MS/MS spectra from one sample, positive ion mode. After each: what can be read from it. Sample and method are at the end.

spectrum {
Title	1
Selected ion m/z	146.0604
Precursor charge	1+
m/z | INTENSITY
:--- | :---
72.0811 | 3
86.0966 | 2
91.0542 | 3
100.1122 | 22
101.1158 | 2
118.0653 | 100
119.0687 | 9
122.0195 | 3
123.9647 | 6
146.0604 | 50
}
Ion formula C9H8NO+; adduct and structure open. Class: Indoles and derivatives. Retention time: 2.9 min.
Assigned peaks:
- 146.0604 C9H8NO+ (precursor)
- 118.0653 C8H8N+

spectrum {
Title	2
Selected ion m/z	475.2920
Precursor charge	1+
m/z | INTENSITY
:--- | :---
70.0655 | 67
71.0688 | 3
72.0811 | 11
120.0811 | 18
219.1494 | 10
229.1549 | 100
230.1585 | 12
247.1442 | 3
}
Ion formula C25H39N4O5+; adduct and structure open. Class: Polypeptides. Retention time: 3.1 min.
Assigned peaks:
- 229.1549 C11H21N2O3+
- 219.1494 C13H19N2O+
- 120.0811 C8H10N+
- 72.0811 C4H10N+
- 70.0655 C4H8N+

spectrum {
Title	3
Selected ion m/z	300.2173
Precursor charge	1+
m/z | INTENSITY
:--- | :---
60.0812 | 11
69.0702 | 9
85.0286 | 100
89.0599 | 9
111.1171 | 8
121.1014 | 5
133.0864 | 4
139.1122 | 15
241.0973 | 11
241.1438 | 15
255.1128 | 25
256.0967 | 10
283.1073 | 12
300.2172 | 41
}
CAR 9:1, C16H29NO4, [M+H]+; acylcarnitine by its class-specific fragments. Retention time: 3.3 min.
Assigned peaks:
- 300.2172 C16H30NO4+ (precursor)
- 241.1438 C13H21O4+
- 139.1122 C9H15O+
- 121.1014 C9H13+
- 111.1171 C8H15+
- 85.0286 C4H5O2+
- 69.0702 C5H9+
- 60.0812 C3H10N+

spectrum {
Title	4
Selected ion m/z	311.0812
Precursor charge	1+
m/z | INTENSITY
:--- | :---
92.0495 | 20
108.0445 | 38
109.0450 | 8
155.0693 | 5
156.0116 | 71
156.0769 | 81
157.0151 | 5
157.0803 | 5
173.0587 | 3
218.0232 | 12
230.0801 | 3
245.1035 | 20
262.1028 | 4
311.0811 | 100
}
Neutral formula C12H14N4O4S ([M+H]+); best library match Sulfadimethoxine, SMILES COc1cc(NS(=O)(=O)c2ccc(N)cc2)nc(OC)n1. Could also be Sulfadoxine (COc1ncnc(NS(=O)(=O)c2ccc(N)cc2)c1OC). Compound class: Benzenoids / Benzene and substituted derivatives. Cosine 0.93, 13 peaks. Retention time: 3.4 min.
Assigned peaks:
- 311.0811 C12H15N4O4S+ (precursor)
- 245.1035 C12H13N4O2+
- 218.0232 C6H8N3O4S+
- 156.0769 C6H10N3O2+
- 156.0116 C6H6NO2S+
- 108.0445 C6H6NO+
- 92.0495 C6H6N+

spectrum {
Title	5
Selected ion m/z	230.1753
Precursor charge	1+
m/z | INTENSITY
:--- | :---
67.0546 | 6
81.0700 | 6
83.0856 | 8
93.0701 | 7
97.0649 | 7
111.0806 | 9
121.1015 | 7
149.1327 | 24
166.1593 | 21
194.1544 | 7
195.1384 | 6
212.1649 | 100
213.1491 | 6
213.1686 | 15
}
C12H24NO3+; most likely C12H23NO3 as [M+H]+. No structure assigned. Class: Fatty Acyls. Retention time: 3.5 min.
Assigned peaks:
- 213.1491 C12H21O3+
- 212.1649 C12H22NO2+
- 195.1384 C12H19O2+
- 194.1544 C12H20NO+
- 166.1593 C11H20N+
- 149.1327 C11H17+
- 121.1015 C9H13+
- 111.0806 C7H11O+
- 97.0649 C6H9O+
- 93.0701 C7H9+
- 83.0856 C6H11+
- 81.0700 C6H9+
- 67.0546 C5H7+
Candidates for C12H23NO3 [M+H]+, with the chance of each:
- 12-amino-12-oxododecanoic acid, NC(=O)CCCCCCCCCCC(=O)O (in silico): 0.21
- other: 0.79

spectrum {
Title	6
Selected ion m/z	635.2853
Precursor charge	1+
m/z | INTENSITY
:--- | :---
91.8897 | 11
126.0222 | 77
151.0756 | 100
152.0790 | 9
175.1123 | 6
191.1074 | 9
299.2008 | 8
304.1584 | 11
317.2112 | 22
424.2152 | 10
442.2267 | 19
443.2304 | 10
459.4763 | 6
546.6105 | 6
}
Not annotated. Retention time: 3.6 min.

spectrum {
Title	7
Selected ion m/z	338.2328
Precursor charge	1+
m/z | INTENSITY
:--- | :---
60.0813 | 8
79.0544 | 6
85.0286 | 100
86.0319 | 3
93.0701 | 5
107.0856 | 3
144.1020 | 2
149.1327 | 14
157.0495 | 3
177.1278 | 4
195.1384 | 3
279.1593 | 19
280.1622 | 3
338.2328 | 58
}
CAR 12:3, C19H31NO4, [M+H]+; acylcarnitine by its class-specific fragments. Double-bond position and branching are not determined. Retention time: 3.7 min.
Assigned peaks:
- 338.2328 C19H32NO4+ (precursor)
- 279.1593 C16H23O4+
- 149.1327 C11H17+
- 93.0701 C7H9+
- 85.0286 C4H5O2+
- 79.0544 C6H7+
- 60.0813 C3H10N+

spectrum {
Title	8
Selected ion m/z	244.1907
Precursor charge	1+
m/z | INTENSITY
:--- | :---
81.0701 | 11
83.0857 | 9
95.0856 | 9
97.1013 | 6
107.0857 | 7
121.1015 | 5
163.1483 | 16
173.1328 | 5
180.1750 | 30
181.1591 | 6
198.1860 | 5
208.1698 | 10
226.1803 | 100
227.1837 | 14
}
C13H26NO3+; most likely C13H25NO3 as [M+H]+. No structure assigned. Class: Fatty Acyls. Retention time: 3.8 min.
Assigned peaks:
- 226.1803 C13H24NO2+
- 208.1698 C13H22NO+
- 198.1860 C12H24NO+
- 181.1591 C12H21O+
- 180.1750 C12H22N+
- 173.1328 C13H17+
- 163.1483 C12H19+
- 121.1015 C9H13+
- 107.0857 C8H11+
- 97.1013 C7H13+
- 95.0856 C7H11+
- 83.0857 C6H11+
- 81.0701 C6H9+
Candidates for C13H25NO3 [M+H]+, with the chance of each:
- 13-amino-13-oxotridecanoic acid, NC(=O)CCCCCCCCCCCC(=O)O (in silico): 0.21
- other: 0.79

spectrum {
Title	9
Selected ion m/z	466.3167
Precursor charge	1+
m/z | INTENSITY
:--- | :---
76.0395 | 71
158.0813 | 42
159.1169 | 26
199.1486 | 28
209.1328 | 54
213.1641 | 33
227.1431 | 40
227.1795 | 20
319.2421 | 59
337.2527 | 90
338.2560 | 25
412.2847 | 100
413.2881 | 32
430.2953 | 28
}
C26H43NO6, seen as [M+H]+. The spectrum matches glycocholic acid, CC(CCC(=O)NCC(=O)O)C1CCC2C3C(O)CC4CC(O)CCC4(C)C3CC(O)C12C (MSI level 2). (Lipids and lipid-like molecules / Steroids and steroid derivatives). Retention time: 3.9 min.
Assigned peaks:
- 430.2953 C26H40NO4+
- 412.2847 C26H38NO3+
- 337.2527 C24H33O+
- 319.2421 C24H31+
- 227.1795 C17H23+
- 227.1431 C16H19O+
- 213.1641 C16H21+
- 209.1328 C16H17+
- 199.1486 C15H19+
- 159.1169 C12H15+
- 158.0813 C7H12NO3+
- 76.0395 C2H6NO2+

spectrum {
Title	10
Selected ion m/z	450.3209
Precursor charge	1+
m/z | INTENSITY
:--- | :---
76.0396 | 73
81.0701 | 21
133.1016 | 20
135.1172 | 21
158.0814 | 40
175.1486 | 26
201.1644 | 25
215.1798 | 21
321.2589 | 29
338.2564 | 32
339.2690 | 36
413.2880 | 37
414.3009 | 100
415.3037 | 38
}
Tentative: Glycoursodeoxycholic acid (C26H43NO5, [M+H]+), CC(CCC(=O)NCC(=O)O)C1CCC2C3C(O)CC4CC(O)CCC4(C)C3CCC12C, or a close isomer. Alternative with the same formula: glycodeoxycholic acid (CC(CCC(=O)NCC(=O)O)C1CCC2C3CCC4CC(O)CCC4(C)C3CC(O)C12C). Compound class: Steroids and steroid derivatives. Retention time: 4.0 min.
Assigned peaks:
- 414.3009 C26H40NO3+
- 339.2690 C24H35O+
- 321.2589 C24H33+
- 215.1798 C16H23+
- 201.1644 C15H21+
- 175.1486 C13H19+
- 158.0814 C7H12NO3+
- 135.1172 C10H15+
- 133.1016 C10H13+
- 81.0701 C6H9+
- 76.0396 C2H6NO2+

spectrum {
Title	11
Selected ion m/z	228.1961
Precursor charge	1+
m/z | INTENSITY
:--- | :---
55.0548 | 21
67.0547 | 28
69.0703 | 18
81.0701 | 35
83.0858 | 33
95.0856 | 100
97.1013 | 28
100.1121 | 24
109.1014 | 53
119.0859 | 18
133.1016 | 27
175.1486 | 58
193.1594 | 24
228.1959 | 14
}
Ion formula C13H26NO2+; adduct and structure open. Class: Fatty Acyls. Retention time: 4.1 min.
Assigned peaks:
- 228.1959 C13H26NO2+ (precursor)
- 193.1594 C13H21O+
- 175.1486 C13H19+
- 133.1016 C10H13+
- 119.0859 C9H11+
- 109.1014 C8H13+
- 100.1121 C6H14N+
- 97.1013 C7H13+
- 95.0856 C7H11+
- 83.0858 C6H11+
- 81.0701 C6H9+
- 69.0703 C5H9+
- 67.0547 C5H7+
- 55.0548 C4H7+

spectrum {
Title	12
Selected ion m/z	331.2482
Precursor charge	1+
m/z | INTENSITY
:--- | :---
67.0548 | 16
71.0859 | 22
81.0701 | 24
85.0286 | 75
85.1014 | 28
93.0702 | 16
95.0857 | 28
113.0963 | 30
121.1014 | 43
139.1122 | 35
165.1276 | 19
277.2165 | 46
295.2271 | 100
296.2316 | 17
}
C18H35O5+; most likely C18H34O5 as [M+H]+. No structure assigned. Retention time: 4.1 min.
Assigned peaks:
- 295.2271 C18H31O3+
- 277.2165 C18H29O2+
- 165.1276 C11H17O+
- 139.1122 C9H15O+
- 121.1014 C9H13+
- 113.0963 C7H13O+
- 95.0857 C7H11+
- 93.0702 C7H9+
- 85.1014 C6H13+
- 85.0286 C4H5O2+
- 81.0701 C6H9+
- 71.0859 C5H11+
- 67.0548 C5H7+

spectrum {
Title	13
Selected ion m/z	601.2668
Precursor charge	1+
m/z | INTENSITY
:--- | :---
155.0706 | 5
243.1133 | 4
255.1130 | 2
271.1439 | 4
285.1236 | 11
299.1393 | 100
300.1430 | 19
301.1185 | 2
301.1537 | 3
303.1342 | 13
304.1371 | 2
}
Ion formula C33H37N4O7+; adduct and structure open. Class: Tetrapyrroles and derivatives. Retention time: 4.2 min.
Assigned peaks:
- 303.1342 C16H19N2O4+
- 299.1393 C17H19N2O3+
- 285.1236 C16H17N2O3+
- 243.1133 C14H15N2O2+
- 155.0706 C8H11O3+

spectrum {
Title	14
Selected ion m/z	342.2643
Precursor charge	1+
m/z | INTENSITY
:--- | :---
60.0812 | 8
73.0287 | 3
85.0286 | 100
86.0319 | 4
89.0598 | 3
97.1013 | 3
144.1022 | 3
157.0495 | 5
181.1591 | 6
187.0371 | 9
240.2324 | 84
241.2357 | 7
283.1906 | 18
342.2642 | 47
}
Fragments are those of a acylcarnitine. Mass fits CAR 12:1, C19H35NO4, as [M+H]+. Retention time: 4.2 min.
Assigned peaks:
- 342.2642 C19H36NO4+ (precursor)
- 283.1906 C16H27O4+
- 240.2324 C15H30NO+
- 181.1591 C12H21O+
- 157.0495 C7H9O4+
- 85.0286 C4H5O2+
- 60.0812 C3H10N+

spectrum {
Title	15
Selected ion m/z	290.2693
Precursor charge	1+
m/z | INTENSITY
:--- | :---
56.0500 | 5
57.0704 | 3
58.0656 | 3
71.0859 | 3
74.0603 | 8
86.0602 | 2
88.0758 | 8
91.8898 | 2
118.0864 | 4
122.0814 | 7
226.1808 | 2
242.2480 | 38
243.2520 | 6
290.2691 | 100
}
Ion formula C16H36NO3+; adduct and structure open. Class: Organonitrogen compounds. Retention time: 4.3 min.
Assigned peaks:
- 290.2691 C16H36NO3+ (precursor)
- 242.2480 C15H32NO+
- 122.0814 C4H12NO3+
- 118.0864 C5H12NO2+
- 88.0758 C4H10NO+
- 86.0602 C4H8NO+
- 74.0603 C3H8NO+
- 71.0859 C5H11+
- 58.0656 C3H8N+
- 57.0704 C4H9+
- 56.0500 C3H6N+

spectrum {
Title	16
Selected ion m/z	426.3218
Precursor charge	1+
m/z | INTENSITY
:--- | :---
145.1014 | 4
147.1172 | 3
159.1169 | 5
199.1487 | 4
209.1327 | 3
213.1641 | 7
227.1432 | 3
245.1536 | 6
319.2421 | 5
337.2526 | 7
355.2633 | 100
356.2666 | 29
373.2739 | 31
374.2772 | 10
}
[M+NH4]+ of cholic acid (C24H40O5); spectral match. CC(CCC(=O)O)C1CCC2C3C(O)CC4CC(O)CCC4(C)C3CC(O)C12C. (Lipids and lipid-like molecules / Steroids and steroid derivatives). Retention time: 4.3 min.
Assigned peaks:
- 373.2739 C24H37O3+
- 355.2633 C24H35O2+
- 337.2526 C24H33O+
- 227.1432 C16H19O+
- 213.1641 C16H21+
- 209.1327 C16H17+
- 199.1487 C15H19+
- 159.1169 C12H15+
- 147.1172 C11H15+
- 145.1014 C11H13+

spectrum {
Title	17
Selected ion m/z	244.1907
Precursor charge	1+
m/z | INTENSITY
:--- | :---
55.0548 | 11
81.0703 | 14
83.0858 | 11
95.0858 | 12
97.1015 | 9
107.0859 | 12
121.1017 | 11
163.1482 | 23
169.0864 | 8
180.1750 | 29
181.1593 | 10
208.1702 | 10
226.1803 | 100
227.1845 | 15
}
C13H26NO3+; most likely C13H25NO3 as [M+H]+. No structure assigned. Class: Fatty Acyls. Retention time: 4.3 min.
Assigned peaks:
- 226.1803 C13H24NO2+
- 208.1702 C13H22NO+
- 181.1593 C12H21O+
- 180.1750 C12H22N+
- 163.1482 C12H19+
- 121.1017 C9H13+
- 107.0859 C8H11+
- 97.1015 C7H13+
- 95.0858 C7H11+
- 83.0858 C6H11+
- 81.0703 C6H9+
- 55.0548 C4H7+
Candidates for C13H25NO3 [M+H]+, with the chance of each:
- 13-amino-13-oxotridecanoic acid, NC(=O)CCCCCCCCCCCC(=O)O (in silico): 0.21
- other: 0.79

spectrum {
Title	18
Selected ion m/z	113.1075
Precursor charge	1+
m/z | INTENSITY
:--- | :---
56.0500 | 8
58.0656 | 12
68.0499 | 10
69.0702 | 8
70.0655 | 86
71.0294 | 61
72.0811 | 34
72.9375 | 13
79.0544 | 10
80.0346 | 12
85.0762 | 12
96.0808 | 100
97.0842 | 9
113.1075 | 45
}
Ion formula C6H13N2+; adduct and structure open. Retention time: 4.4 min.
Assigned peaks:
- 113.1075 C6H13N2+ (precursor)
- 96.0808 C6H10N+
- 85.0762 C4H9N2+
- 72.0811 C4H10N+
- 70.0655 C4H8N+
- 69.0702 C5H9+
- 68.0499 C4H6N+
- 58.0656 C3H8N+
- 56.0500 C3H6N+

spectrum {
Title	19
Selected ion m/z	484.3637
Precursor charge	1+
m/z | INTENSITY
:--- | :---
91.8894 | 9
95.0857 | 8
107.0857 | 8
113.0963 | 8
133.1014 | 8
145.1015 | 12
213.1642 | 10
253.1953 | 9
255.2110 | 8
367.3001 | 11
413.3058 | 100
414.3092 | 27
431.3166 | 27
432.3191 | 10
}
C27H50NO6+; most likely C27H46O6 as [M+NH4]+. No structure assigned. Class: Steroids and steroid derivatives. Retention time: 4.5 min.
Assigned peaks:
- 431.3166 C27H43O4+
- 413.3058 C27H41O3+
- 367.3001 C26H39O+
- 255.2110 C19H27+
- 253.1953 C19H25+
- 213.1642 C16H21+
- 145.1015 C11H13+
- 133.1014 C10H13+
- 113.0963 C7H13O+
- 107.0857 C8H11+
- 95.0857 C7H11+
Candidates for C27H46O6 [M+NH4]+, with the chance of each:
- CC(CCC(O)C(C)C(=O)O)C1CCC2C3C(O)CC4CC(O)CCC4(C)C3CC(O)C12C: 0.13
- CC(CCCC(C)(O)C(=O)O)C1CCC2C3C(O)CC4CC(O)CCC4(C)C3CC(O)C12C: 0.11
- CC(CCC(O)C(C)C(=O)O)C1C(O)CC2C3C(O)CC4CC(O)CCC4(C)C3CCC21C: 0.03
- other: 0.73

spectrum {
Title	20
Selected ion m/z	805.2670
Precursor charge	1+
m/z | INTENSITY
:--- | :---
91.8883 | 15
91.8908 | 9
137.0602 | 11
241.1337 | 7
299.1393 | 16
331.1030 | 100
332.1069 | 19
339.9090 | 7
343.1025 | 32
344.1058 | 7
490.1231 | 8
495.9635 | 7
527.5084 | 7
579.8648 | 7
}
No confident match or formula. Retention time: 4.6 min.

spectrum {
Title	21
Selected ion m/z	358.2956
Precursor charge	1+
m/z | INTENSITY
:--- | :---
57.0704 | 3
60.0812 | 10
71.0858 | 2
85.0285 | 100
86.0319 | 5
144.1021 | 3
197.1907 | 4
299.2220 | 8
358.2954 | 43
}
Fragments are those of a acylcarnitine. Mass fits CAR 13:0, C20H39NO4, as [M+H]+. Retention time: 4.6 min.
Assigned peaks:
- 358.2954 C20H40NO4+ (precursor)
- 299.2220 C17H31O4+
- 197.1907 C13H25O+
- 85.0285 C4H5O2+
- 60.0812 C3H10N+

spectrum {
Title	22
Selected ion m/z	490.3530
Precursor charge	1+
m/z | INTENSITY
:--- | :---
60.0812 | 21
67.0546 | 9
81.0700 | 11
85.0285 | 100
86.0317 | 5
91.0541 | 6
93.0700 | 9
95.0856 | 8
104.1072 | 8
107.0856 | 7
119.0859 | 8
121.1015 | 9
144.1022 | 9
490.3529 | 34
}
Ion formula C29H48NO5+; adduct and structure open. Class: Fatty Acyls. Retention time: 4.9 min.
Assigned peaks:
- 490.3529 C29H48NO5+ (precursor)
- 144.1022 C7H14NO2+
- 121.1015 C9H13+
- 119.0859 C9H11+
- 107.0856 C8H11+
- 104.1072 C5H14NO+
- 95.0856 C7H11+
- 93.0700 C7H9+
- 91.0541 C7H7+
- 85.0285 C4H5O2+
- 81.0700 C6H9+
- 67.0546 C5H7+
- 60.0812 C3H10N+

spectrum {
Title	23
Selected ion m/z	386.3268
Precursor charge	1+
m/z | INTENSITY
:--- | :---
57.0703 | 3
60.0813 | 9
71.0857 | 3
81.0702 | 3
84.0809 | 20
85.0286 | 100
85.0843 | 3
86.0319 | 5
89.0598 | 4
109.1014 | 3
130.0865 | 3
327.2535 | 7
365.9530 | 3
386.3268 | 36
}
[M+H]+ of CAR 15:0, C22H43NO4 (rule-based lipid annotation). The spectrum gives chain length, not branching or attachment site. Retention time: 5.0 min.
Assigned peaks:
- 386.3268 C22H44NO4+ (precursor)
- 327.2535 C19H35O4+
- 85.0286 C4H5O2+
- 84.0809 C5H10N+
- 60.0813 C3H10N+

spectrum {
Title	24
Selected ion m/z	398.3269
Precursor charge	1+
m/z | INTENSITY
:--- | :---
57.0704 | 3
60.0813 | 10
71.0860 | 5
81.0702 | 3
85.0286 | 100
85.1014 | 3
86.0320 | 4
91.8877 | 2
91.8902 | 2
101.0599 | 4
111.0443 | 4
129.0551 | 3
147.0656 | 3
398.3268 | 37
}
[M+H]+ of CAR 16:1, C23H43NO4 (rule-based lipid annotation). Retention time: 5.0 min.
Assigned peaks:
- 398.3268 C23H44NO4+ (precursor)
- 101.0599 C5H9O2+
- 85.0286 C4H5O2+
- 71.0860 C5H11+
- 60.0813 C3H10N+

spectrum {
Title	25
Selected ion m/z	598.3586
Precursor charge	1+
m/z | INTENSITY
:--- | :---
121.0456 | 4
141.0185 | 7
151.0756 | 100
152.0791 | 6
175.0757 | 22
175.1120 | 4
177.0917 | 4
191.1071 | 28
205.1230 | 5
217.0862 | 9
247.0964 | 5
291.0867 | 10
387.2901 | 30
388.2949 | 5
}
No confident match or formula. Retention time: 5.1 min.

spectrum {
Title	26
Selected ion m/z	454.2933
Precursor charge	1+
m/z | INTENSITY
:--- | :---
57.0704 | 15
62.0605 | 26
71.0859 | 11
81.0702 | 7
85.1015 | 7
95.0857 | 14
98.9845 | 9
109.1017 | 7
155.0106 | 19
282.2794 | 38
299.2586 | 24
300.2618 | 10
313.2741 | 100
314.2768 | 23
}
[M+H]+ of LPE 16:0, C21H44NO7P (rule-based lipid annotation). Retention time: 5.2 min.
Assigned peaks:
- 313.2741 C19H37O3+
- 299.2586 C18H35O3+
- 282.2794 C18H36NO+
- 155.0106 C3H8O5P+
- 109.1017 C8H13+
- 98.9845 H4O4P+
- 95.0857 C7H11+
- 85.1015 C6H13+
- 81.0702 C6H9+
- 71.0859 C5H11+
- 62.0605 C2H8NO+
- 57.0704 C4H9+

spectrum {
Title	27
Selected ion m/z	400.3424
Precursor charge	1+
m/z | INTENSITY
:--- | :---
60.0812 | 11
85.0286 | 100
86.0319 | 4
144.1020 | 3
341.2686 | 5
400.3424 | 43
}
Ion formula C23H46NO4+; adduct and structure open. Class: Fatty Acyls. Retention time: 5.3 min.
Assigned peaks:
- 400.3424 C23H46NO4+ (precursor)
- 341.2686 C20H37O4+
- 85.0286 C4H5O2+
- 60.0812 C3H10N+

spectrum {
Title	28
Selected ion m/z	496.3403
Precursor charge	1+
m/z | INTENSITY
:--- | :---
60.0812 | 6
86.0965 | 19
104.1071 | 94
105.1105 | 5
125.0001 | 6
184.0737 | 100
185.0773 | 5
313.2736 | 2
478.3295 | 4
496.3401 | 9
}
Fragments are those of a lysophosphatidylcholine. Mass fits LPC 16:0, C24H50NO7P, as [M+H]+. Retention time: 5.3 min.
Assigned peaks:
- 496.3401 C24H51NO7P+ (precursor)
- 184.0737 C5H15NO4P+
- 125.0001 C2H6O4P+
- 104.1071 C5H14NO+
- 86.0965 C5H12N+
- 60.0812 C3H10N+

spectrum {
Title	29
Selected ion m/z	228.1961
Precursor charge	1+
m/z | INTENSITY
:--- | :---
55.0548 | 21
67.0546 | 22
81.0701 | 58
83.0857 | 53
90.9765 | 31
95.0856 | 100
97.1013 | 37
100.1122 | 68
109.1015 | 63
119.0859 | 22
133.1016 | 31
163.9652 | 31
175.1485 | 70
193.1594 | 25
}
Ion formula C13H26NO2+; adduct and structure open. Retention time: 5.5 min.
Assigned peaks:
- 193.1594 C13H21O+
- 175.1485 C13H19+
- 133.1016 C10H13+
- 119.0859 C9H11+
- 109.1015 C8H13+
- 100.1122 C6H14N+
- 97.1013 C7H13+
- 95.0856 C7H11+
- 83.0857 C6H11+
- 81.0701 C6H9+
- 67.0546 C5H7+
- 55.0548 C4H7+

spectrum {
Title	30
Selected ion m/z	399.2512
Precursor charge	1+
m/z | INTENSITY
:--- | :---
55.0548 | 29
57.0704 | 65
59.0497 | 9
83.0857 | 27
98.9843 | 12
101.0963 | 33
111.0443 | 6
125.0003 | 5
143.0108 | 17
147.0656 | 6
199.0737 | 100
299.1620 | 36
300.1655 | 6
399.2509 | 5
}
Tri(butoxyethyl)phosphate, CCCCOCCOP(=O)(OCCOCCCC)OCCOCCCC; C18H39O7P, [M+H]+. No standard was run. Class: Organic phosphoric acids and derivatives. Retention time: 5.6 min.
Assigned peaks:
- 399.2509 C18H40O7P+ (precursor)
- 299.1620 C12H28O6P+
- 199.0737 C6H16O5P+
- 147.0656 C6H11O4+
- 143.0108 C2H8O5P+
- 125.0003 C2H6O4P+
- 111.0443 C6H7O2+
- 101.0963 C6H13O+
- 98.9843 H4O4P+
- 83.0857 C6H11+
- 59.0497 C3H7O+
- 57.0704 C4H9+
- 55.0548 C4H7+
Candidates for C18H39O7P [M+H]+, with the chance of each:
- Tri(butoxyethyl)phosphate, CCCCOCCOP(=O)(OCCOCCCC)OCCOCCCC: 0.95
- other: 0.05

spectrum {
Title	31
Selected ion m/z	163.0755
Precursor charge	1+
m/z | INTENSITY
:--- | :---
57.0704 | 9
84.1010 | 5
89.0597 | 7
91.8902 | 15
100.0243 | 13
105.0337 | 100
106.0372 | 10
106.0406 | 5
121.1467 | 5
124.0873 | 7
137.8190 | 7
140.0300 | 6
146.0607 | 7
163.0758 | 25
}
Ion formula C10H11O2+; adduct and structure open. Retention time: 5.6 min.
Assigned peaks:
- 163.0758 C10H11O2+ (precursor)
- 105.0337 C7H5O+
Candidates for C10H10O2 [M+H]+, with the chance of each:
- Benzoylacetone, CC(=O)CC(=O)c1ccccc1: 0.41
- Allyl benzoate, C=CCOC(=O)c1ccccc1: 0.10
- other: 0.49

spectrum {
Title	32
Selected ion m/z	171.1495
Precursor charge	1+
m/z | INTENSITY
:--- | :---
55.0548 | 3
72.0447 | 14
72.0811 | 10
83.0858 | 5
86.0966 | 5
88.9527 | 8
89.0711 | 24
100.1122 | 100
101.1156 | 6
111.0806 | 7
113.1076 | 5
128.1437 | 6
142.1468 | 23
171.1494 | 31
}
C9H19N2O+; most likely C9H18N2O as [M+H]+. No structure assigned. Retention time: 5.7 min.
Assigned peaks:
- 171.1494 C9H19N2O+ (precursor)
- 128.1437 C8H18N+
- 113.1076 C6H13N2+
- 111.0806 C7H11O+
- 100.1122 C6H14N+
- 89.0711 C3H9N2O+
- 86.0966 C5H12N+
- 83.0858 C6H11+
- 72.0811 C4H10N+
- 72.0447 C3H6NO+
Candidates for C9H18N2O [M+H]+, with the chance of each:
- 3-amino-N-cyclohexylpropanamide, NCCC(=O)NC1CCCCC1: 0.04
- 1-Cyclohexyl-3-ethylurea, CCNC(=O)NC1CCCCC1: 0.04
- 2-amino-N-cyclohexylpropanamide, CC(N)C(=O)NC1CCCCC1: 0.03
- other: 0.89

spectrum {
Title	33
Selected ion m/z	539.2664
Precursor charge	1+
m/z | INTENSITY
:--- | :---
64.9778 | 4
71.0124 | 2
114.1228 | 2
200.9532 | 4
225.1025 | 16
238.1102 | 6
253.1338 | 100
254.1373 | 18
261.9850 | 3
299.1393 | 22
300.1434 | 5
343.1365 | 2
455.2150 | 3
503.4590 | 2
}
No confident match or formula. Retention time: 5.9 min.

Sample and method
Organism: Homo sapiens
MS platform: Q Exactive
Preparation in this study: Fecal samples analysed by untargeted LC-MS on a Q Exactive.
Material: feces
Clinical group: inflammatory bowel disease
Study: IBD Stool Samples Metabolomics
